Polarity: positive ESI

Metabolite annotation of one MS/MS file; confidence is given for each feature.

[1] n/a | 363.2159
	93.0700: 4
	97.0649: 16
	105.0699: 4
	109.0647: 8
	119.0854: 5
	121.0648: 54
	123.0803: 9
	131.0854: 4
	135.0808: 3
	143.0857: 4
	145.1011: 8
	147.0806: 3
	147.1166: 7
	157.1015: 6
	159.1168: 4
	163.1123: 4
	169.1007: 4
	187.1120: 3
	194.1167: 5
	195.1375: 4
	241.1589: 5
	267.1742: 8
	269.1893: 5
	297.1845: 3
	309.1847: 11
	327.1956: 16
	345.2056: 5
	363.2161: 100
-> Losses: H4O2 (two waters) to 327.1956. Neutral formula C21H30O5 ([M+H]+); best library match Hydrocortisone, SMILES C12(C)CCC(=O)C=C1CCC1C2C(O)CC2(C)C1CCC2(O)C(=O)CO.

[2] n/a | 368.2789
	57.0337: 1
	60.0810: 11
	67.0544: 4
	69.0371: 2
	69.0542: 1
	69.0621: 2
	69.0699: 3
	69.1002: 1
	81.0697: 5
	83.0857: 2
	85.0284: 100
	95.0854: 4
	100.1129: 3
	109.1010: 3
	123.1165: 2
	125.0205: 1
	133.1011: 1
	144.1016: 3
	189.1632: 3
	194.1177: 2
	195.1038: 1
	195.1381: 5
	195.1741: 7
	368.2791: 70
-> The ion is C21H38NO4+.

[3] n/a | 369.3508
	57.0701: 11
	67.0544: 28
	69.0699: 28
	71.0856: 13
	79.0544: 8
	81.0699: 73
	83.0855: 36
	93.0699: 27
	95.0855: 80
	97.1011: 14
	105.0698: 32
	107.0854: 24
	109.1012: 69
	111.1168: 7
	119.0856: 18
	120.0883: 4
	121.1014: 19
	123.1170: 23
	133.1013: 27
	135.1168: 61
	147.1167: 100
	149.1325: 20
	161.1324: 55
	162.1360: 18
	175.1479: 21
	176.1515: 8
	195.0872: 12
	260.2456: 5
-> The ion is C27H45+.

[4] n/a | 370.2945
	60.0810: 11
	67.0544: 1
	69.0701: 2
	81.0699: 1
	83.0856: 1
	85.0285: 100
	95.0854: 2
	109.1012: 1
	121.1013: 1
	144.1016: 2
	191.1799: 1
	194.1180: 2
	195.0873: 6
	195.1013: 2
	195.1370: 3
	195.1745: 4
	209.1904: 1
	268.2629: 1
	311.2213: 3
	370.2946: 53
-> Assigned ions: 85.0285 C4H5O2+, 60.0810 C3H10N+. [M+H]+ of CAR 14:1, C21H39NO4 (rule-based lipid annotation). Double-bond position and branching are not determined.

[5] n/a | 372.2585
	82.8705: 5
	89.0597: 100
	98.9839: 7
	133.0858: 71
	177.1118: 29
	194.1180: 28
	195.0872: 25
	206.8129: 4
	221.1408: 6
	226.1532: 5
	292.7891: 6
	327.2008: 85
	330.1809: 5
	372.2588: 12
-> The ion is C16H38NO8+.

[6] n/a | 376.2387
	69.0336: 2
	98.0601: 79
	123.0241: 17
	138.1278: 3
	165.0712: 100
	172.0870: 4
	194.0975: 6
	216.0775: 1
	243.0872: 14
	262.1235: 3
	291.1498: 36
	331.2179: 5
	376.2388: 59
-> Level 2: Pipamperone | C21H30FN3O2 | [M+H]+ | N1(C2(C(N)=O)CCN(CCCC(=O)c3ccc(F)cc3)CC2)CCCCC1

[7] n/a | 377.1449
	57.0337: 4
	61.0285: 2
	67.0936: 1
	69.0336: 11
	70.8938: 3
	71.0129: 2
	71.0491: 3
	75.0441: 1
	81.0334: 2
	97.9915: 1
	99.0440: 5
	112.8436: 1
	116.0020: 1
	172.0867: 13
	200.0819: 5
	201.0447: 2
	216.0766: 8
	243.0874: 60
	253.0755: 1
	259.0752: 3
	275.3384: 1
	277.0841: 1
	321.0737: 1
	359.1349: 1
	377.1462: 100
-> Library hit: Riboflavin; C17H20N4O6; [M+H]+; Cc1cc2nc3c(O)nc(=O)nc-3n(CC(O)C(O)C(O)CO)c2cc1C.

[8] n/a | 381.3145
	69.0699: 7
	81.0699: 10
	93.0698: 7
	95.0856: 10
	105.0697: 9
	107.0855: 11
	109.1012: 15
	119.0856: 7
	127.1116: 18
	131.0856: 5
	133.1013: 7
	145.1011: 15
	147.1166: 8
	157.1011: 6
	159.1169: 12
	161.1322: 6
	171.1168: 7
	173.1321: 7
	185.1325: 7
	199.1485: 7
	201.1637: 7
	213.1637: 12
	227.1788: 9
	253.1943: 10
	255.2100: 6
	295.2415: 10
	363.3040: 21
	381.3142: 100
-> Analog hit: 24-oxocholesterol (LMST01010133) | CC(C)C(=O)CCC(C)C1CCC2C3CC=C4CC(O)CCC4(C)C3CCC12C | [M+H-H2O]+ | delta -2.0157 | -H2. Ion formula C27H41O+. The formula is firmer than the structure.

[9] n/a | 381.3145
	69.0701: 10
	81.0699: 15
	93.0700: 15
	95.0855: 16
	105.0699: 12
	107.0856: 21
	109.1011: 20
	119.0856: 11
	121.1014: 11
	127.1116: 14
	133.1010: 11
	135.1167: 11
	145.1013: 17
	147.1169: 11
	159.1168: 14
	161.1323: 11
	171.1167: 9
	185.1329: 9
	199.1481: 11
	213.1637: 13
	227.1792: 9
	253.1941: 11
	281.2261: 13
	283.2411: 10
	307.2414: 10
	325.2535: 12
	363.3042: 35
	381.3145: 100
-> Main product ions: 363.3042 C27H39+, 107.0856 C8H11+. The ion is C27H41O+.

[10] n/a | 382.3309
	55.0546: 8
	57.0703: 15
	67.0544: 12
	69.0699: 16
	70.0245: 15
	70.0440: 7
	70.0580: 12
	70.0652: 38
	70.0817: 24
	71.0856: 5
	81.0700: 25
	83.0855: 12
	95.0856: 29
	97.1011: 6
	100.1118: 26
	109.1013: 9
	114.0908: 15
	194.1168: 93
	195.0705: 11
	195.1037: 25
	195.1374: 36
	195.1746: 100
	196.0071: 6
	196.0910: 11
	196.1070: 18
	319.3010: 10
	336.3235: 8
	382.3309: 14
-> Fragment formulas: 195.1746 C13H23O+, 195.1374 C12H19O2+, 194.1168 C11H16NO2+, 70.0652 C4H8N+. Likely formula C23H43NO3 ([M+H]+, ion C23H44NO3+).

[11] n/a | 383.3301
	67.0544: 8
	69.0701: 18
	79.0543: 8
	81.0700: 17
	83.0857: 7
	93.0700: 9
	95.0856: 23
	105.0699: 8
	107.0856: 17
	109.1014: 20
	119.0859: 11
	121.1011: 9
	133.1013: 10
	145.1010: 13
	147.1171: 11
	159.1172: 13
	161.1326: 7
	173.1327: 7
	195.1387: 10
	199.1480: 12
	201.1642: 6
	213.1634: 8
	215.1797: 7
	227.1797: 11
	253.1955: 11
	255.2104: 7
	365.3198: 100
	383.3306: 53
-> The ion is C27H43O+. Likely class: Steroids and steroid derivatives.

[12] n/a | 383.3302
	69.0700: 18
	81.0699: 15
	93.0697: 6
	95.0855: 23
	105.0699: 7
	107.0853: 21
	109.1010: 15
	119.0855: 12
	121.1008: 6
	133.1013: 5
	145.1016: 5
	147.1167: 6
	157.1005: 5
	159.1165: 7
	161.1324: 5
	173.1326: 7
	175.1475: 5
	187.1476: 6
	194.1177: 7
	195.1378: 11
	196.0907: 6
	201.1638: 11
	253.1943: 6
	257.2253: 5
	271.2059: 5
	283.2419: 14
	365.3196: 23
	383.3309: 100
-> The ion is C27H43O+.

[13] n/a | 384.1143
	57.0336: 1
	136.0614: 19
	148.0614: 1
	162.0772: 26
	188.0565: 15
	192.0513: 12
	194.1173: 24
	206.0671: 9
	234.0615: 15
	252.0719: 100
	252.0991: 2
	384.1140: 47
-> S-N6-succinyladenosine, C14H17N5O8, [M+H]+, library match (level 2). SMILES O=C(O)CC(Nc1ncnc2c1ncn2C1OC(CO)C(O)C1O)C(=O)O

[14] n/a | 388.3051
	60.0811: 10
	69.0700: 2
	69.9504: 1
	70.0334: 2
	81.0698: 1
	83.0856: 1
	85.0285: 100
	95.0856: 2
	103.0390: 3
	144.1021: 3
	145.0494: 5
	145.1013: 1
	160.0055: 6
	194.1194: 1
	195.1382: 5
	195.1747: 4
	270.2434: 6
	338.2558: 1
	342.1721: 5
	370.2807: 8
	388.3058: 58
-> Peaks explained: 270.2434 C16H32NO2+, 195.1747 C13H23O+, 195.1382 C12H19O2+, 145.0494 C6H9O4+, 85.0285 C4H5O2+, 60.0811 C3H10N+. Fragments are those of a acylcarnitine. Mass fits CAR 14:0;O, C21H41NO5, as [M+H]+. Only the carbons, unsaturation and extra oxygens of the chain are known.

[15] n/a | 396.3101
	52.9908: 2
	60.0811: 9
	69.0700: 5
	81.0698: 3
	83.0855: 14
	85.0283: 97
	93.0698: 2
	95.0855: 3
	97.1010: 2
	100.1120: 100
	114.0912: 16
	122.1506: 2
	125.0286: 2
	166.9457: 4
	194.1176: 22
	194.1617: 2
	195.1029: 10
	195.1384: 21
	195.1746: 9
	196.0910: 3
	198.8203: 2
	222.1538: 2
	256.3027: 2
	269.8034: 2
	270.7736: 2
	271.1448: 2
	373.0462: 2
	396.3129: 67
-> The ion is C23H42NO4+.

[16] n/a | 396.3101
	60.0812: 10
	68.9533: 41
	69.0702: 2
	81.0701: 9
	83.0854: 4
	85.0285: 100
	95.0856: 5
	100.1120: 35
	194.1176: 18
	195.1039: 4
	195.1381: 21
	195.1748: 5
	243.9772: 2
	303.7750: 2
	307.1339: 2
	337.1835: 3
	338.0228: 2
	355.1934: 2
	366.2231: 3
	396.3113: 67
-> Main product ions: 195.1381 C12H19O2+, 194.1176 C11H16NO2+, 100.1120 C6H14N+, 85.0285 C4H5O2+. The ion is C23H42NO4+. Likely class: Fatty Acyls.

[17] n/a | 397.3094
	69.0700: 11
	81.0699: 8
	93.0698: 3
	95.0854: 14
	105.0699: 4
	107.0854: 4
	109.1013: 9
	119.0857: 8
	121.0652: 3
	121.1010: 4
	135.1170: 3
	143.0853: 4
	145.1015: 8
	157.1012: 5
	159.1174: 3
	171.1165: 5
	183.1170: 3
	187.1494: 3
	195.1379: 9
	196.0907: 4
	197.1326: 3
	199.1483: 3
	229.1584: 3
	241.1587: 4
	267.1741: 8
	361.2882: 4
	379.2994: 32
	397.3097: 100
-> Fragments: 379.2994 C27H39O+, 195.1379 C12H19O2+, 95.0854 C7H11+, 69.0700 C5H9+. The ion is C27H41O2+.
Structure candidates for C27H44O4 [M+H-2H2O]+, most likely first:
  Calcitetrol, C=C1C(=CC=C2CCCC3(C)C2CCC3C(C)CCC(O)C(C)(C)O)CC(O)CC1O 15%
  not listed 85%

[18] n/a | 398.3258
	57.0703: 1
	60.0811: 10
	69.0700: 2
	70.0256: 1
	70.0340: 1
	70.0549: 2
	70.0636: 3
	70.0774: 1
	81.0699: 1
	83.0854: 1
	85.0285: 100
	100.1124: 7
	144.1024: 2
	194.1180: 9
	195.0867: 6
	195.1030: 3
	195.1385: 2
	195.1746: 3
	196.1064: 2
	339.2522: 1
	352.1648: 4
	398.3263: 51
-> [M+H]+ of CAR 16:1, C23H43NO4 (rule-based lipid annotation).

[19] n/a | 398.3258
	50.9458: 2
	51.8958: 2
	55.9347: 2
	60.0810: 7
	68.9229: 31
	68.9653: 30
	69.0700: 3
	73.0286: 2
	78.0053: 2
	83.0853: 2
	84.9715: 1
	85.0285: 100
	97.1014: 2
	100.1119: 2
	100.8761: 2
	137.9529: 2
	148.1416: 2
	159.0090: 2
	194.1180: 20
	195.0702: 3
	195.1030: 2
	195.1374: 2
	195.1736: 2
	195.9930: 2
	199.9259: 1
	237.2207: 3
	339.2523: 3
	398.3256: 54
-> Assigned ions: 194.1180 C11H16NO2+, 85.0285 C4H5O2+, 60.0810 C3H10N+. Level 3: CAR 16:1 | C23H43NO4 | [M+H]+.

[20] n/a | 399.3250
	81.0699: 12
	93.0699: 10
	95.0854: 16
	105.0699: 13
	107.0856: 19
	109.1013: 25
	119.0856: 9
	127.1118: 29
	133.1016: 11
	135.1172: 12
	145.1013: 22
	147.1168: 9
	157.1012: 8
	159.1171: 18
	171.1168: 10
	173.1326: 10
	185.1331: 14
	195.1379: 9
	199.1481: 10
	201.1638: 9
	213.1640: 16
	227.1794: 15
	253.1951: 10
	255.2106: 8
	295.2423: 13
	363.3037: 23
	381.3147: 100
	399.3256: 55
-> Fragment formulas: 381.3147 C27H41O+, 145.1013 C11H13+, 127.1118 C8H15O+, 109.1013 C8H13+. Level 3: related to the [M+H]+ ion of Ergosterol, CC(C)C(C)C=CC(C)C1CCC2C3=CC=C4CC(O)CCC4(C)C3CCC21C, with +O -CH2 (+1.9793 Da). So [M+H]+ of C27H42O2. The scaffold is a hypothesis.

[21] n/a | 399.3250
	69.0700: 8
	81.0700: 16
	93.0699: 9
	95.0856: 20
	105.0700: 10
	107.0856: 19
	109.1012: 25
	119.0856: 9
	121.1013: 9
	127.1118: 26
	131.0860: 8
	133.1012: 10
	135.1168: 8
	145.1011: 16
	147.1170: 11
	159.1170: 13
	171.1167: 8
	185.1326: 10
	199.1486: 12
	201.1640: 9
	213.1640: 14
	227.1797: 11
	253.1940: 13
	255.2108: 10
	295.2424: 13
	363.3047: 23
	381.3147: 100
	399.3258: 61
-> Main product ions: 381.3147 C27H41O+, 363.3047 C27H39+, 127.1118 C8H15O+, 109.1012 C8H13+, 107.0856 C8H11+, 95.0856 C7H11+. The ion is C27H43O2+. Likely class: Steroids and steroid derivatives.

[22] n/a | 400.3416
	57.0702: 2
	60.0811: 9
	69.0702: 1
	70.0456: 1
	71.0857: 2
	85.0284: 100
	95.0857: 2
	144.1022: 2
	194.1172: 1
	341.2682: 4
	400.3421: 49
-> The ion is C23H46NO4+.
